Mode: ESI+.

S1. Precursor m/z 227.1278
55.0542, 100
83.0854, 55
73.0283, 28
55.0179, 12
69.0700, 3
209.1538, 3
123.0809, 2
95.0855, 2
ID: Ion formula C12H19O4+; adduct and structure open. tR 3571 s.
Peak assignments: 55.0179 C3H3O+; 55.0542 C4H7+; 73.0283 C3H5O2+; 83.0854 C6H11+

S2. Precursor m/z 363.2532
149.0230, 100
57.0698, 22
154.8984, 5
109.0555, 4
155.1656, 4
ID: Ion C22H35O4+, likely [M+H]+ of C22H34O4; structure open. Likely class: Benzene and substituted derivatives. tR 3574 s.
Candidates for C22H34O4 [M+H]+, with the chance of each: Diheptyl phthalate, CCCCCCCOC(=O)c1ccccc1C(=O)OCCCCCCC (0.30); Diisoheptyl phthalate, CC(C)CCCCOC(=O)c1ccccc1C(=O)OCCCCC(C)C (0.14); 2-tetradecoxycarbonylbenzoic acid, CCCCCCCCCCCCCCOC(=O)c1ccccc1C(=O)O (0.04); Hexyl octyl phthalate, CCCCCCCCOC(=O)c1ccccc1C(=O)OCCCCCC (0.04); 2-(12-methyltridecoxycarbonyl)benzoic acid, CC(C)CCCCCCCCCCCOC(=O)c1ccccc1C(=O)O (0.04); other (0.44)
Peak assignments: 57.0698 C4H9+; 149.0230 C8H5O3+

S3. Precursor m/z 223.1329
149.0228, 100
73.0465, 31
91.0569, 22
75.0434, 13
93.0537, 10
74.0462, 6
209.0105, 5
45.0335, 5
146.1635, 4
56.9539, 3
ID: Unassigned. tR 3577 s.

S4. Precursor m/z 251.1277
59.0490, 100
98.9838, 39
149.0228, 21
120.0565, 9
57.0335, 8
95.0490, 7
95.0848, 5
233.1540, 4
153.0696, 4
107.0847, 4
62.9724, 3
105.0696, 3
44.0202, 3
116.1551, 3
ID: Ion C14H19O4+, likely [M+H]+ of C14H18O4; structure open. tR 3578 s.
Candidates for C14H18O4 [M+H]+, with the chance of each: Dipropyl phthalate, CCCOC(=O)c1ccccc1C(=O)OCCC (0.28); CC1COC(c2ccc(C3OCC(C)O3)cc2)O1 (0.06); ethyl 2-(4-acetylphenoxy)-2-methylpropanoate, CCOC(=O)C(C)(C)Oc1ccc(C(C)=O)cc1 (0.03); CC(C)(O)C(=O)c1ccc(C(=O)C(C)(C)O)cc1 (0.03); other (0.60)
Peak assignments: 57.0335 C3H5O+; 59.0490 C3H7O+; 95.0490 C6H7O+; 95.0848 C7H11+; 149.0228 C8H5O3+

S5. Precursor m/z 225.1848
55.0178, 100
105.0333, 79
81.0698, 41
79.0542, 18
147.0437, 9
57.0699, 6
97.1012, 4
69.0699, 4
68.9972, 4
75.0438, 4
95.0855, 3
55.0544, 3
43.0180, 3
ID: Ion formula C14H25O2+; adduct and structure open. tR 3578 s.
Peak assignments: 55.0178 C3H3O+; 57.0699 C4H9+; 68.9972 C3HO2+; 69.0699 C5H9+; 79.0542 C6H7+; 81.0698 C6H9+; 97.1012 C7H13+

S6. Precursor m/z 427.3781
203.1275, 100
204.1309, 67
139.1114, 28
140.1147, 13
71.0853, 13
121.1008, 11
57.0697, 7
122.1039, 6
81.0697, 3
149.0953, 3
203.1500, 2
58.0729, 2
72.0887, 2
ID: Ion C26H51O4+, likely [M+H]+ of C26H50O4; structure open. tR 3579 s.
Candidates for C26H50O4 [M+H]+, with the chance of each: bis (2ethylhexyl) sebacate, CCCCC(CC)COC(=O)CCCCCCCCC(=O)OCC(CC)CCCC (0.30); Dioctyl sebacate, CCCCCCCCOC(=O)CCCCCCCCC(=O)OCCCCCCCC (0.18); bis(6-methylheptyl) decanedioate, CC(C)CCCCCOC(=O)CCCCCCCCC(=O)OCCCCCC(C)C (0.05); bis(2-ethylhexyl) 2-ethyloctanedioate, CCCCC(CC)COC(=O)CCCCCC(CC)C(=O)OCC(CC)CCCC (0.04); other (0.43)
Peak assignments: 57.0697 C4H9+; 71.0853 C5H11+; 121.1008 C9H13+; 139.1114 C9H15O+; 203.1275 C10H19O4+

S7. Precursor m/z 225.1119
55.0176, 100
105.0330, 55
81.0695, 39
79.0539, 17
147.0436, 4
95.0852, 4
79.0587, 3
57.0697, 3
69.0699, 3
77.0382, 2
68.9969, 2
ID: Ion formula C12H17O4+; adduct and structure open. tR 3580 s.
Peak assignments: 55.0176 C3H3O+; 79.0539 C6H7+; 81.0695 C6H9+; 105.0330 C7H5O+; 147.0436 C9H7O2+

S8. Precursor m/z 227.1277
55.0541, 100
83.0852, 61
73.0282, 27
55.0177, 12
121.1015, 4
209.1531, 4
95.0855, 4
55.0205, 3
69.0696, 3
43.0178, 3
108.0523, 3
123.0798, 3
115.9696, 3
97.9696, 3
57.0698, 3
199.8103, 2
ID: Ion C12H19O4+, likely [M+H]+ of C12H18O4; structure open. tR 3584 s.
Candidates for C12H18O4 [M+H]+, with the chance of each: 1,6-Bis(acryloyloxy)hexane, C=CC(=O)OCCCCCCOC(=O)C=C (0.48); (3-methyl-5-prop-2-enoyloxypentyl) prop-2-enoate, C=CC(=O)OCCC(C)CCOC(=O)C=C (0.07); 2-prop-2-enoyloxyhexyl prop-2-enoate, C=CC(=O)OCC(CCCC)OC(=O)C=C (0.04); 5-prop-2-enoyloxyhexyl prop-2-enoate, C=CC(=O)OCCCCC(C)OC(=O)C=C (0.04); other (0.37)
Peak assignments: 55.0177 C3H3O+; 55.0541 C4H7+; 73.0282 C3H5O2+; 83.0852 C6H11+; 121.1015 C9H13+

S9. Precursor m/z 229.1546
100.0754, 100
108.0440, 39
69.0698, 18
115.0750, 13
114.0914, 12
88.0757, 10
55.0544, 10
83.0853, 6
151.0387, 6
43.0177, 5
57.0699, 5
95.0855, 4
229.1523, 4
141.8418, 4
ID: Tentative composition C11H21N2O3+. tR 3585 s.
Peak assignments: 43.0177 C2H3O+; 55.0544 C4H7+; 57.0699 C4H9+; 69.0698 C5H9+; 83.0853 C6H11+; 88.0757 C4H10NO+; 95.0855 C7H11+; 100.0754 C5H10NO+; 108.0440 C6H6NO+; 114.0914 C6H12NO+; 115.0750 C6H11O2+; 229.1523 C11H21N2O3+ (precursor)

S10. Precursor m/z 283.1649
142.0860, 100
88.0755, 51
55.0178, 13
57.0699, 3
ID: Tentative composition C14H23N2O4+. tR 3586 s.
Peak assignments: 55.0178 C3H3O+; 88.0755 C4H10NO+; 142.0860 C7H12NO2+

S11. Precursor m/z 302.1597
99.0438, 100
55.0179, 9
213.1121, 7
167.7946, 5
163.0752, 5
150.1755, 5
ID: Ion C14H24NO6+, likely [M+NH4]+ of C14H20O6; structure open. tR 3588 s.
Peak assignments: 55.0179 C3H3O+; 99.0438 C5H7O2+; 163.0752 C10H11O2+; 213.1121 C11H17O4+

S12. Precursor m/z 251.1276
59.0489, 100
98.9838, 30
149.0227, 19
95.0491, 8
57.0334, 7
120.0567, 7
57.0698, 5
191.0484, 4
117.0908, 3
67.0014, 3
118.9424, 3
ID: Ion C14H19O4+, likely [M+H]+ of C14H18O4; structure open. tR 3590 s.
Candidates for C14H18O4 [M+H]+, with the chance of each: Dipropyl phthalate, CCCOC(=O)c1ccccc1C(=O)OCCC (0.28); CC1COC(c2ccc(C3OCC(C)O3)cc2)O1 (0.06); ethyl 2-(4-acetylphenoxy)-2-methylpropanoate, CCOC(=O)C(C)(C)Oc1ccc(C(C)=O)cc1 (0.03); CC(C)(O)C(=O)c1ccc(C(=O)C(C)(C)O)cc1 (0.03); other (0.60)
Peak assignments: 57.0334 C3H5O+; 57.0698 C4H9+; 59.0489 C3H7O+; 95.0491 C6H7O+; 149.0227 C8H5O3+

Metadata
Organism: Homo sapiens
Acquired on: Orbitrap Eclipse
Material: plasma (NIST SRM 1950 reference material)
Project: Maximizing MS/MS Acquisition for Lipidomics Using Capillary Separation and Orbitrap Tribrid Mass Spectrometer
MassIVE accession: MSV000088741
